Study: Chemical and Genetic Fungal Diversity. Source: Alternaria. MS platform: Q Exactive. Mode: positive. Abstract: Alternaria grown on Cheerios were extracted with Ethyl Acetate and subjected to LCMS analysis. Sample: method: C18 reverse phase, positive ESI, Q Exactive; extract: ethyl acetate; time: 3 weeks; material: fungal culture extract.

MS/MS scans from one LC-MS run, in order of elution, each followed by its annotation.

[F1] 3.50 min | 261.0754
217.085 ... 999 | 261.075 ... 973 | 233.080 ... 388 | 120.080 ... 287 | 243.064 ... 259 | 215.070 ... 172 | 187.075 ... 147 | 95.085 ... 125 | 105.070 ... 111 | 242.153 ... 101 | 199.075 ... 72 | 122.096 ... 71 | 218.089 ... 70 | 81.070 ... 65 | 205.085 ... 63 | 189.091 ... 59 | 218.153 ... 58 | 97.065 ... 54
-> The ion is best explained as C14H13O5+.
Peak formulas, by exact mass: 81.070: C6H9+ loss of C8H4O5; 97.065: C6H9O+ loss of C8H4O4; 105.070: C8H9+ loss of C6H4O5; 187.075: C12H11O2+ loss of C2H2O3; 189.091: C12H13O2+ loss of C2O3; 199.075: C13H11O2+ loss of CH2O3; 205.085: C12H13O3+ loss of C2O2; 215.070: C13H11O3+ loss of CH2O2; 217.085: C13H13O3+ loss of CO2; 233.080: C13H13O4+ loss of CO; 243.064: C14H11O4+ loss of H2O; 261.075: C14H13O5+ (precursor)

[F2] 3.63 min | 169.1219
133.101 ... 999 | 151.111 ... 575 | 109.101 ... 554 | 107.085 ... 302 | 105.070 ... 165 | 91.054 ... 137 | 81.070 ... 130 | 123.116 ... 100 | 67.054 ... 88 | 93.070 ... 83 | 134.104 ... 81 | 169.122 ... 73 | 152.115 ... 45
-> The ion is C10H17O2+. Class: Lactones. Estimated probability 1.00.
Peak formulas, by exact mass: 67.054: C5H7+ loss of C5H10O2; 81.070: C6H9+ loss of C4H8O2; 91.054: C7H7+ loss of C3H10O2; 93.070: C7H9+ loss of C3H8O2; 105.070: C8H9+ loss of C2H8O2; 107.085: C8H11+ loss of C2H6O2; 109.101: C8H13+ loss of C2H4O2; 123.116: C9H15+ loss of CH2O2; 133.101: C10H13+ loss of 2 H2O; 151.111: C10H15O+ loss of H2O; 169.122: C10H17O2+ (precursor)

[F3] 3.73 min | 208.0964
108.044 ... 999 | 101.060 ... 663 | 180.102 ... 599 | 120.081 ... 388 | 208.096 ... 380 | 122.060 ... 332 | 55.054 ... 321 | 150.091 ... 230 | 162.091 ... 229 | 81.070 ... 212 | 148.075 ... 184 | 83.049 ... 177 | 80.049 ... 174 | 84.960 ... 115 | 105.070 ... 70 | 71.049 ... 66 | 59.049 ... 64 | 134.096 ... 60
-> The ion is C11H14NO3+. Estimated probability 0.99.
Peak formulas, by exact mass: 55.054: C4H7+ loss of C7H7NO3; 59.049: C3H7O+ loss of C8H7NO2; 71.049: C4H7O+ loss of C7H7NO2; 80.049: C5H6N+ loss of C6H8O3; 81.070: C6H9+ loss of C5H5NO3; 83.049: C5H7O+ loss of C6H7NO2; 101.060: C5H9O2+ loss of C6H5NO; 105.070: C8H9+ loss of C3H5NO3; 108.044: C6H6NO+ loss of C5H8O2; 120.081: C8H10N+ loss of C3H4O3; 122.060: C7H8NO+ loss of C4H6O2; 134.096: C9H12N+ loss of C2H2O3; 148.075: C9H10NO+ loss of C2H4O2; 150.091: C9H12NO+ loss of C2H2O2; 162.091: C10H12NO+ loss of CH2O2; 180.102: C10H14NO2+ loss of CO; 208.096: C11H14NO3+ (precursor)

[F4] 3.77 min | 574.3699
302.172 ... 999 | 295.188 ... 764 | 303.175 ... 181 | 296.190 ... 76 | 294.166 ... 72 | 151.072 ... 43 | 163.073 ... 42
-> Unassigned.

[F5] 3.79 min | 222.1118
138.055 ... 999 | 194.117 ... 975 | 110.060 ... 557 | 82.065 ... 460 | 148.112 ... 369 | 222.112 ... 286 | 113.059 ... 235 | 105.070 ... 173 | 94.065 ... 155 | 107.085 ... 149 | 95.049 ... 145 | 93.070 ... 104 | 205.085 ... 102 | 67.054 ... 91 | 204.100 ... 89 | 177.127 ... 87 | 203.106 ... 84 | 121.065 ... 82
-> The ion is C12H16NO3+. Estimated probability 0.99.
Peak formulas, by exact mass: 67.054: C5H7+ loss of C7H9NO3; 82.065: C5H8N+ loss of C7H8O3; 93.070: C7H9+ loss of C5H7NO3; 94.065: C6H8N+ loss of C6H8O3; 95.049: C6H7O+ loss of C6H9NO2; 105.070: C8H9+ loss of C4H7NO3; 107.085: C8H11+ loss of C4H5NO3; 110.060: C6H8NO+ loss of C6H8O2; 113.059: C6H9O2+ loss of C6H7NO; 121.065: C8H9O+ loss of C4H7NO2; 138.055: C7H8NO2+ loss of C5H8O; 148.112: C10H14N+ loss of C2H2O3; 194.117: C11H16NO2+ loss of CO; 205.085: C12H13O3+ loss of NH3; 222.112: C12H16NO3+ (precursor)

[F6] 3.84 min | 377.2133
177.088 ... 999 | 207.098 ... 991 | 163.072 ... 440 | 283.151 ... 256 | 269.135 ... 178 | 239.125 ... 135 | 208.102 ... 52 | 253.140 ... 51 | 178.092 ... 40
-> Level 2: C14H28N6O6 | [M+H]+ | COCN(CO)c1nc(N(COC)COC)nc(N(COC)COC)n1.
Peak formulas, by exact mass: 163.072: C6H7N6+; 177.088: C7H9N6+; 207.098: C8H11N6O+ loss of C6H18O5; 283.151: C11H19N6O3+ loss of C3H10O3

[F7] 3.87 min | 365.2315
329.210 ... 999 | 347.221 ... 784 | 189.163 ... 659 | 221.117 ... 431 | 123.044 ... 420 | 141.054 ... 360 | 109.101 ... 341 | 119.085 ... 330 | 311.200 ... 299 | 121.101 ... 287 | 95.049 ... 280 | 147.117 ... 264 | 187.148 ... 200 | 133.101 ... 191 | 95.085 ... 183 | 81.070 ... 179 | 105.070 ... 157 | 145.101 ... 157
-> The ion is C21H33O5+. Estimated probability 1.00.
Peak formulas, by exact mass: 81.070: C6H9+; 95.049: C6H7O+; 95.085: C7H11+; 105.070: C8H9+; 109.101: C8H13+; 119.085: C9H11+; 123.044: C7H7O2+; 133.101: C10H13+; 141.054: C7H9O3+; 145.101: C11H13+; 147.117: C11H15+; 187.148: C14H19+ loss of C7H14O5; 189.163: C14H21+ loss of C7H12O5; 221.117: C13H17O3+ loss of C8H16O2; 311.200: C21H27O2+ loss of 3 H2O; 329.210: C21H29O3+ loss of 2 H2O; 347.221: C21H31O4+ loss of H2O

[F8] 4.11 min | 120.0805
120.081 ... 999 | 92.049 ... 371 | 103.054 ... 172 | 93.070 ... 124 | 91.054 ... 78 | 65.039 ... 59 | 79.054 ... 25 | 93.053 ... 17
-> The ion is C8H10N+. Estimated probability 1.00.
Peak formulas, by exact mass: 65.039: C5H5+ loss of C3H5N; 79.054: C6H7+ loss of C2H3N; 91.054: C7H7+ loss of CH3N; 92.049: C6H6N+ loss of C2H4; 93.070: C7H9+ loss of HCN; 103.054: C8H7+ loss of NH3; 120.081: C8H10N+ (precursor)

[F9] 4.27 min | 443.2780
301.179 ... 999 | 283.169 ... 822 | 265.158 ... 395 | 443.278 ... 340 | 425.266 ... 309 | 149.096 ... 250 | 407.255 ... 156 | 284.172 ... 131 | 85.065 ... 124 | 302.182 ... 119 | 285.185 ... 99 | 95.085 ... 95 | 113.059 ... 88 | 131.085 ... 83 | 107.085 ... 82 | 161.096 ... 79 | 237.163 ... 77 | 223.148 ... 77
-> The ion is C27H39O5+. Estimated probability 1.00.
Peak formulas, by exact mass: 85.065: C5H9O+; 95.085: C7H11+; 107.085: C8H11+; 113.059: C6H9O2+; 131.085: C10H11+; 149.096: C10H13O+; 161.096: C11H13O+; 223.148: C17H19+; 237.163: C18H21+; 265.158: C19H21O+ loss of C8H18O4; 283.169: C19H23O2+ loss of C8H16O3; 285.185: C19H25O2+ loss of C8H14O3; 301.179: C19H25O3+ loss of C8H14O2; 425.266: C27H37O4+ loss of H2O; 443.278: C27H39O5+ (precursor)

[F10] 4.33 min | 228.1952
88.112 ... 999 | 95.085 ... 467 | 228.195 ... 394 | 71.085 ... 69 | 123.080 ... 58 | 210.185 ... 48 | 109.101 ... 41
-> Likely formula C13H25NO2 ([M+H]+, ion C13H26NO2+). Estimated probability 0.93.
Peak formulas, by exact mass: 71.085: C5H11+ loss of C8H15NO2; 88.112: C5H14N+ loss of C8H12O2; 95.085: C7H11+ loss of C6H15NO2; 109.101: C8H13+ loss of C5H13NO2; 123.080: C8H11O+ loss of C5H15NO; 210.185: C13H24NO+ loss of H2O; 228.195: C13H26NO2+ (precursor)

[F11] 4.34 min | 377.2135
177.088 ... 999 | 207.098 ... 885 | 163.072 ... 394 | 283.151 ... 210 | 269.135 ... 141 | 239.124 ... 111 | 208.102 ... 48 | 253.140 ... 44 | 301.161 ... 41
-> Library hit: COCN(CO)c1nc(N(COC)COC)nc(N(COC)COC)n1; C14H28N6O6; [M+H]+.
Peak formulas, by exact mass: 163.072: C6H7N6+; 177.088: C7H9N6+; 207.098: C8H11N6O+ loss of C6H18O5; 283.151: C11H19N6O3+ loss of C3H10O3; 301.161: C11H21N6O4+ loss of C3H8O2

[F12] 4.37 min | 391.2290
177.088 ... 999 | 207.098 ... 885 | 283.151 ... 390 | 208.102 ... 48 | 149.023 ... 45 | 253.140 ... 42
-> Hexa(methoxymethyl)melamine, C15H30N6O6, [M+H]+, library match (level 2). SMILES COCN(COC)c1nc(N(COC)COC)nc(N(COC)COC)n1.
Peak formulas, by exact mass: 177.088: C7H9N6+; 207.098: C8H11N6O+ loss of C7H20O5

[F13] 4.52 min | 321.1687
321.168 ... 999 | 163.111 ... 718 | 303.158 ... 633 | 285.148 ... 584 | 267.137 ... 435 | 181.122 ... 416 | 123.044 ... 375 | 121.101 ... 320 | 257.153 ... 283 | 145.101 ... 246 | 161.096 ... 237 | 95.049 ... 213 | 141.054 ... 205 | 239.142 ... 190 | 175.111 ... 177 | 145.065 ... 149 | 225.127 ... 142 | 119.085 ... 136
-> Likely formula C18H24O5 ([M+H]+, ion C18H25O5+). Estimated probability 0.95.
Chance of each structure for C18H24O5 [M+H]+: CC12CCC3C(CCC4(O)C(O)C(=O)C=CC34O)C1CCC2=O, p=0.04; Tricycloalternarene L, CC(CCC(=O)O)C1=CCC2(C)OC3=C(CC12)C(=O)CCC3O, p=0.03; Tricycloalternarene a, CC(CCC(=O)O)C1=CCC2(C)OC3=C(CC12)C(=O)C(O)CC3, p=0.03; something else, p=0.90
Peak formulas, by exact mass: 95.049: C6H7O+; 119.085: C9H11+; 123.044: C7H7O2+ loss of C11H18O3; 141.054: C7H9O3+ loss of C11H16O2; 145.065: C10H9O+ loss of C8H16O4; 145.101: C11H13+ loss of C7H12O5; 161.096: C11H13O+ loss of C7H12O4; 163.111: C11H15O+ loss of C7H10O4; 175.111: C12H15O+ loss of C6H10O4; 181.122: C11H17O2+ loss of C7H8O3; 225.127: C16H17O+ loss of C2H8O4; 239.142: C17H19O+ loss of CH6O4; 257.153: C17H21O2+ loss of CH2O2 + H2O; 267.137: C18H19O2+ loss of 3 H2O; 285.148: C18H21O3+ loss of 2 H2O; 303.158: C18H23O4+ loss of H2O; 321.168: C18H25O5+ (precursor)

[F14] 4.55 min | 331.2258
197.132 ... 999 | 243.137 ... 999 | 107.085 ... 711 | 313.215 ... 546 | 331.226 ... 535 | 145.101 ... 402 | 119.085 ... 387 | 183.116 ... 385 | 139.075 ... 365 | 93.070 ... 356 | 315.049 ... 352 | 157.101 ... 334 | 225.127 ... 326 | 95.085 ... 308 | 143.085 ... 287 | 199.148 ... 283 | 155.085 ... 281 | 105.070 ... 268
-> The ion is C21H31O3+. Estimated probability 1.00.
Peak formulas, by exact mass: 93.070: C7H9+; 95.085: C7H11+; 105.070: C8H9+; 107.085: C8H11+; 119.085: C9H11+; 139.075: C8H11O2+ loss of C13H20O; 143.085: C11H11+ loss of C10H20O3; 145.101: C11H13+ loss of C10H18O3; 155.085: C12H11+ loss of C9H20O3; 157.101: C12H13+ loss of C9H18O3; 183.116: C14H15+ loss of C7H16O3; 197.132: C15H17+ loss of C6H14O3; 199.148: C15H19+ loss of C6H12O3; 243.137: C16H19O2+ loss of C5H12O; 313.215: C21H29O2+ loss of H2O; 331.226: C21H31O3+ (precursor)

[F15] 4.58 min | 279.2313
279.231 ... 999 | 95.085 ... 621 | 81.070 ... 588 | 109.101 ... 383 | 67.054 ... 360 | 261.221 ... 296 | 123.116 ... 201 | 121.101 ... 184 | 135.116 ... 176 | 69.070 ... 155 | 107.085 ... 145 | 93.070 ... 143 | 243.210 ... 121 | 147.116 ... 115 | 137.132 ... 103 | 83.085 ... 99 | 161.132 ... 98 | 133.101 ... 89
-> The ion is C18H31O2+. Estimated probability 1.00.
Peak formulas, by exact mass: 67.054: C5H7+; 69.070: C5H9+; 81.070: C6H9+ loss of C12H22O2; 83.085: C6H11+ loss of C12H20O2; 93.070: C7H9+ loss of C11H22O2; 95.085: C7H11+ loss of C11H20O2; 107.085: C8H11+ loss of C10H20O2; 109.101: C8H13+ loss of C10H18O2; 123.116: C9H15+ loss of C9H16O2; 133.101: C10H13+ loss of C8H18O2; 135.116: C10H15+ loss of C8H16O2; 137.132: C10H17+ loss of C8H14O2; 147.116: C11H15+ loss of C7H16O2; 161.132: C12H17+ loss of C6H14O2; 243.210: C18H27+ loss of 2 H2O; 261.221: C18H29O+ loss of H2O; 279.231: C18H31O2+ (precursor)

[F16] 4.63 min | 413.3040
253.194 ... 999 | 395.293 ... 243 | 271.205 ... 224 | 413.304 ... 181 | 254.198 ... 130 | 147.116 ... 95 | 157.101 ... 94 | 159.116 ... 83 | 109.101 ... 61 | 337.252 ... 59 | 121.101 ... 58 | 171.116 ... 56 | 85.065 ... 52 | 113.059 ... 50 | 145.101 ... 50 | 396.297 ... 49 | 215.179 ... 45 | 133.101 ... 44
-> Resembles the [M+H-H2O]+ spectrum of diosgenin (CC1CCC2(OC1)OC1CC3C4CC=C5CC(O)CCC5(C)C4CCC3(C)C1C2C, m/z 397.3101); the precursor differs by +O. (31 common, 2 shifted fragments) Ion formula C27H41O3+. The link is tentative.
Peak formulas, by exact mass: 109.101: C8H13+; 133.101: C10H13+; 145.101: C11H13+; 147.116: C11H15+; 157.101: C12H13+; 159.116: C12H15+; 171.116: C13H15+; 215.179: C16H23+ loss of C11H18O3; 253.194: C19H25+ loss of C8H16O3; 271.205: C19H27O+ loss of C8H14O2; 395.293: C27H39O2+ loss of H2O; 413.304: C27H41O3+ (precursor)

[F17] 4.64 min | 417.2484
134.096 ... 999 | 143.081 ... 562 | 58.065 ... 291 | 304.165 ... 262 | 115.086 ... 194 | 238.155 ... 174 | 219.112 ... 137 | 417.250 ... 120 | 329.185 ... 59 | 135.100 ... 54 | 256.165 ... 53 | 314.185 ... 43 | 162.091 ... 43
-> Likely formula C22H32N4O4 ([M+H]+, ion C22H33N4O4+). Estimated probability 1.00.
Chance of each structure for C22H32N4O4 [M+H]+: CC(C)CC1N=C(O)C(C)N(C)C(=O)CN=C(O)C(Cc2ccccc2)N(C)C1=O, p=0.14; CC(C)CC1NC(=O)C(Cc2ccccc2)N(C)C(=O)CNC(=O)C(C)N(C)C1=O (in silico), p=0.03; something else, p=0.83
Peak formulas, by exact mass: 58.065: C3H8N+; 115.086: C5H11N2O+; 134.096: C9H12N+; 143.081: C6H11N2O2+; 162.091: C10H12NO+; 219.112: C12H15N2O2+ loss of C10H18N2O2; 238.155: C12H20N3O2+ loss of C10H13NO2; 256.165: C12H22N3O3+ loss of C10H11NO; 304.165: C16H22N3O3+ loss of C6H11NO; 314.185: C18H24N3O2+ loss of C4H9NO2; 329.185: C19H25N2O3+ loss of C3H8N2O; 417.250: C22H33N4O4+ (precursor)

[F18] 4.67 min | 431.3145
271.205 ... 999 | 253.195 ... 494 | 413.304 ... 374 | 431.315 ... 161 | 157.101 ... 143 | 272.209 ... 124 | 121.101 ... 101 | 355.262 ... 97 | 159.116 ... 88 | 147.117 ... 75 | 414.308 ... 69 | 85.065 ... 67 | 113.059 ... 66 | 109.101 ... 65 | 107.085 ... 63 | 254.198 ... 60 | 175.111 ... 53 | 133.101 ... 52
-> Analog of diosgenin (CC1CCC2(OC1)OC1CC3C4CC=C5CC(O)CCC5(C)C4CCC3(C)C1C2C); mass difference +15.9949, +O. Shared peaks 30, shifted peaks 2. So [M+H]+ of C27H42O4. Reads as an extra oxygen (hydroxylated or oxidized form). The formula is firmer than the structure.
Peak formulas, by exact mass: 107.085: C8H11+; 109.101: C8H13+; 133.101: C10H13+; 147.117: C11H15+; 157.101: C12H13+; 159.116: C12H15+; 175.111: C12H15O+; 253.195: C19H25+ loss of C8H18O4; 271.205: C19H27O+ loss of C8H16O3; 431.315: C27H43O4+ (precursor)

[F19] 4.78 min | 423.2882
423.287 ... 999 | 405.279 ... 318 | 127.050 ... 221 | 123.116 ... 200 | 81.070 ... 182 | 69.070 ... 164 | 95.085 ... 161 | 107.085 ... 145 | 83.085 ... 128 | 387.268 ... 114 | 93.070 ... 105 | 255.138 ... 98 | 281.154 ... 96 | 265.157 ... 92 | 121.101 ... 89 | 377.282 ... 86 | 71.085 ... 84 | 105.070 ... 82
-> The ion is C28H39O3+. Estimated probability 1.00.
Peak formulas, by exact mass: 69.070: C5H9+; 71.085: C5H11+; 81.070: C6H9+; 83.085: C6H11+; 93.070: C7H9+; 95.085: C7H11+; 105.070: C8H9+; 107.085: C8H11+; 123.116: C9H15+; 255.138: C17H19O2+ loss of C11H20O; 281.154: C19H21O2+ loss of C9H18O; 377.282: C27H37O+ loss of CH2O2; 387.268: C28H35O+ loss of 2 H2O; 405.279: C28H37O2+ loss of H2O; 423.287: C28H39O3+ (precursor)

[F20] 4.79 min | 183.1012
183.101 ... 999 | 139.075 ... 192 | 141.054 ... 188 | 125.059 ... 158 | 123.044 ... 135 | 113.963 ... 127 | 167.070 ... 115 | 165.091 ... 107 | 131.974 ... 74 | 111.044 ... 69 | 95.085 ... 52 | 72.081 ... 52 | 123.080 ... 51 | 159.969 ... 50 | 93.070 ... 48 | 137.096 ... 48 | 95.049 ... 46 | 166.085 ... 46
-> Likely formula C10H14O3 ([M+H]+, ion C10H15O3+). Estimated probability 0.89.
Peak formulas, by exact mass: 93.070: C7H9+ loss of C3H6O3; 95.049: C6H7O+ loss of C4H8O2; 95.085: C7H11+ loss of C3H4O3; 111.044: C6H7O2+ loss of C4H8O; 123.044: C7H7O2+ loss of C3H8O; 123.080: C8H11O+ loss of C2H4O2; 125.059: C7H9O2+ loss of C3H6O; 137.096: C9H13O+ loss of CH2O2; 139.075: C8H11O2+ loss of C2H4O; 141.054: C7H9O3+ loss of C3H6; 165.091: C10H13O2+ loss of H2O; 167.070: C9H11O3+ loss of CH4; 183.101: C10H15O3+ (precursor)

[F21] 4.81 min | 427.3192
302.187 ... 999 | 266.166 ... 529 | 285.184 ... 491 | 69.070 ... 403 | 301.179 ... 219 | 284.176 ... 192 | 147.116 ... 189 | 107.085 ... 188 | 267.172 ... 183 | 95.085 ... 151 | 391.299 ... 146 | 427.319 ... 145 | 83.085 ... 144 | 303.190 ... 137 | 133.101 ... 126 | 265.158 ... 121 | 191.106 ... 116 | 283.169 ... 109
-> Tentative composition C28H43O3+. Estimated probability 0.88.
Peak formulas, by exact mass: 69.070: C5H9+; 83.085: C6H11+; 95.085: C7H11+; 107.085: C8H11+; 133.101: C10H13+; 147.116: C11H15+; 191.106: C12H15O2+; 266.166: C19H22O+•; 283.169: C19H23O2+ loss of C9H20O; 284.176: C19H24O2+•; 285.184: C19H25O2+ loss of C9H18O; 301.179: C19H25O3+ loss of C9H18; 302.187: C19H26O3+•; 391.299: C28H39O+ loss of 2 H2O; 427.319: C28H43O3+ (precursor)

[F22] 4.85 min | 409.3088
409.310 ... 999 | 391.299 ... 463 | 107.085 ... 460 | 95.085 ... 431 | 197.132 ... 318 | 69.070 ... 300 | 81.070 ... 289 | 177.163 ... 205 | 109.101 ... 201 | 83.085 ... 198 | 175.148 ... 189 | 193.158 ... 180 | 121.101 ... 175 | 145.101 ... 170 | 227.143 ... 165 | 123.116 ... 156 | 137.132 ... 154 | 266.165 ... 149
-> The ion is C28H41O2+. Another ion of the same compound would help confirm this. Estimated probability 0.92.
Peak formulas, by exact mass: 69.070: C5H9+; 81.070: C6H9+; 83.085: C6H11+; 95.085: C7H11+; 107.085: C8H11+; 109.101: C8H13+; 123.116: C9H15+; 137.132: C10H17+; 145.101: C11H13+; 175.148: C13H19+; 177.163: C13H21+; 193.158: C13H21O+; 197.132: C15H17+; 227.143: C16H19O+ loss of C12H22O; 266.165: C19H22O+•; 391.299: C28H39O+ loss of H2O; 409.310: C28H41O2+ (precursor)

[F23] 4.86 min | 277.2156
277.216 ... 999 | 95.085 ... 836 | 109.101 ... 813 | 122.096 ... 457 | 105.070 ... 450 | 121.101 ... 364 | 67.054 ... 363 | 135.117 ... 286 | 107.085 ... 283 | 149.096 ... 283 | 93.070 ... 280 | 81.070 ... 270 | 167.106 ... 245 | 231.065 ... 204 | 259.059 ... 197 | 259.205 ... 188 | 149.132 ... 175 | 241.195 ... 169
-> The ion is C18H29O2+. Estimated probability 1.00.
Peak formulas, by exact mass: 67.054: C5H7+; 81.070: C6H9+ loss of C12H20O2; 93.070: C7H9+ loss of C11H20O2; 95.085: C7H11+ loss of C11H18O2; 105.070: C8H9+ loss of C10H20O2; 107.085: C8H11+ loss of C10H18O2; 109.101: C8H13+ loss of C10H16O2; 135.117: C10H15+ loss of C8H14O2; 149.096: C10H13O+ loss of C8H16O; 149.132: C11H17+ loss of C7H12O2; 167.106: C10H15O2+ loss of C8H14; 241.195: C18H25+ loss of 2 H2O; 259.205: C18H27O+ loss of H2O; 277.216: C18H29O2+ (precursor)

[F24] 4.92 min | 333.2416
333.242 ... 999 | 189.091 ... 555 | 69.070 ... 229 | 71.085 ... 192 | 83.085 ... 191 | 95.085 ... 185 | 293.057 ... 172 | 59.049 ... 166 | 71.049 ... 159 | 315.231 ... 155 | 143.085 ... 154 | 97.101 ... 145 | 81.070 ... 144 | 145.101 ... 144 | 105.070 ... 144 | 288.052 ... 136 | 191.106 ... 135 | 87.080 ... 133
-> The ion is C21H33O3+. Estimated probability 1.00.
Peak formulas, by exact mass: 59.049: C3H7O+; 69.070: C5H9+; 71.049: C4H7O+; 71.085: C5H11+; 81.070: C6H9+; 83.085: C6H11+; 87.080: C5H11O+; 95.085: C7H11+; 97.101: C7H13+; 105.070: C8H9+; 143.085: C11H11+ loss of C10H22O3; 145.101: C11H13+ loss of C10H20O3; 189.091: C12H13O2+ loss of C9H20O; 191.106: C12H15O2+ loss of C9H18O; 315.231: C21H31O2+ loss of H2O; 333.242: C21H33O3+ (precursor)

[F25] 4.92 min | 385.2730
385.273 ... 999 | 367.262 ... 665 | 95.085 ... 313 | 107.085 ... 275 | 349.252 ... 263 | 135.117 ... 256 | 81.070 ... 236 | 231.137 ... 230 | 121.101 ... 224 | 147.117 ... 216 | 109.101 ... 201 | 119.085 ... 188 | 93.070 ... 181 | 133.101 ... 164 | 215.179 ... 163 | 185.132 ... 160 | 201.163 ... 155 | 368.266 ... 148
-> The ion is C25H37O3+. Estimated probability 1.00.
Peak formulas, by exact mass: 81.070: C6H9+; 93.070: C7H9+; 95.085: C7H11+; 107.085: C8H11+; 109.101: C8H13+; 119.085: C9H11+; 133.101: C10H13+; 135.117: C10H15+; 147.117: C11H15+; 185.132: C14H17+; 201.163: C15H21+ loss of C10H16O3; 215.179: C16H23+ loss of C9H14O3; 231.137: C15H19O2+ loss of C10H18O; 349.252: C25H33O+ loss of 2 H2O; 367.262: C25H35O2+ loss of H2O; 385.273: C25H37O3+ (precursor)

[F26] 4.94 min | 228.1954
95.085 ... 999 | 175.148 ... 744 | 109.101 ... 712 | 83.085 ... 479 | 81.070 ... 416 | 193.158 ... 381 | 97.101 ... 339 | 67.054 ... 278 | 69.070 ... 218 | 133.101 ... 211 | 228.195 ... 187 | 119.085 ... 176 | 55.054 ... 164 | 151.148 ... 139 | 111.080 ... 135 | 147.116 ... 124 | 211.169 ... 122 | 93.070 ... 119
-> The ion is C13H26NO2+. Estimated probability 1.00.
Peak formulas, by exact mass: 55.054: C4H7+ loss of C9H19NO2; 67.054: C5H7+ loss of C8H19NO2; 69.070: C5H9+ loss of C8H17NO2; 81.070: C6H9+ loss of C7H17NO2; 83.085: C6H11+ loss of C7H15NO2; 93.070: C7H9+ loss of C6H17NO2; 95.085: C7H11+ loss of C6H15NO2; 97.101: C7H13+ loss of C6H13NO2; 109.101: C8H13+ loss of C5H13NO2; 111.080: C7H11O+ loss of C6H15NO; 119.085: C9H11+ loss of C4H15NO2; 133.101: C10H13+ loss of C3H13NO2; 147.116: C11H15+ loss of C2H11NO2; 151.148: C11H19+ loss of C2H7NO2; 175.148: C13H19+ loss of 2 H2O + NH3; 193.158: C13H21O+ loss of H2O + NH3; 211.169: C13H23O2+ loss of NH3; 228.195: C13H26NO2+ (precursor)

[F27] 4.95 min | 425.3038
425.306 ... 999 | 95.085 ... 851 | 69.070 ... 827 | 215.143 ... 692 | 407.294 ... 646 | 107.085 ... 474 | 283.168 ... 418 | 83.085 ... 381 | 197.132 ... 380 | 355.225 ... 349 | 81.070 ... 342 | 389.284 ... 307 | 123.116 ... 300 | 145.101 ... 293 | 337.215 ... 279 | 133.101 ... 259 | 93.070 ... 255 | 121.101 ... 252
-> The ion is C28H41O3+. Estimated probability 1.00.
Peak formulas, by exact mass: 69.070: C5H9+; 81.070: C6H9+; 83.085: C6H11+; 93.070: C7H9+; 95.085: C7H11+; 107.085: C8H11+; 123.116: C9H15+; 133.101: C10H13+; 145.101: C11H13+; 197.132: C15H17+; 215.143: C15H19O+; 283.168: C19H23O2+ loss of C9H18O; 337.215: C23H29O2+ loss of C5H12O; 355.225: C23H31O3+ loss of C5H10; 389.284: C28H37O+ loss of 2 H2O; 407.294: C28H39O2+ loss of H2O; 425.306: C28H41O3+ (precursor)

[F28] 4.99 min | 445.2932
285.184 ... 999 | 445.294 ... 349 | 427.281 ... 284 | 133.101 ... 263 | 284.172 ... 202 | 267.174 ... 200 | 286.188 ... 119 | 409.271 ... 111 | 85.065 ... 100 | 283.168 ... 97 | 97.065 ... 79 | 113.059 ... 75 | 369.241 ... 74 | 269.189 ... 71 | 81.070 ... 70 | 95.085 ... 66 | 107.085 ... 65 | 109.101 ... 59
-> The ion is C27H41O5+. Estimated probability 0.99.
Peak formulas, by exact mass: 81.070: C6H9+; 85.065: C5H9O+; 95.085: C7H11+; 97.065: C6H9O+; 107.085: C8H11+; 109.101: C8H13+; 113.059: C6H9O2+; 133.101: C10H13+; 267.174: C19H23O+ loss of C8H18O4; 269.189: C19H25O+ loss of C8H16O4; 283.168: C19H23O2+ loss of C8H18O3; 285.184: C19H25O2+ loss of C8H16O3; 369.241: C24H33O3+ loss of C3H8O2; 409.271: C27H37O3+ loss of 2 H2O; 445.294: C27H41O5+ (precursor)

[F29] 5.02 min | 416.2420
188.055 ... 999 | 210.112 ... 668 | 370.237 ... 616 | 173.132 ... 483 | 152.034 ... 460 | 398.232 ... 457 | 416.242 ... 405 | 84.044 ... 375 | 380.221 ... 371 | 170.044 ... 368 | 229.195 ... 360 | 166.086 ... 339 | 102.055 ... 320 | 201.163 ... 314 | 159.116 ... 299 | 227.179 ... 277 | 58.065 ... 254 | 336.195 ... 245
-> Likely formula C24H33NO5 ([M+H]+, ion C24H34NO5+). Estimated probability 0.98.
Peak formulas, by exact mass: 58.065: C3H8N+; 84.044: C4H6NO+; 102.055: C4H8NO2+; 152.034: C7H6NO3+; 159.116: C12H15+; 166.086: C9H12NO2+; 170.044: C7H8NO4+; 173.132: C13H17+; 188.055: C7H10NO5+; 201.163: C15H21+; 210.112: C11H16NO3+; 227.179: C17H23+ loss of C7H11NO5; 229.195: C17H25+ loss of C7H9NO5; 336.195: C22H26NO2+ loss of C2H8O3; 370.237: C23H32NO3+ loss of CH2O2; 380.221: C24H30NO3+ loss of 2 H2O; 398.232: C24H32NO4+ loss of H2O; 416.242: C24H34NO5+ (precursor)
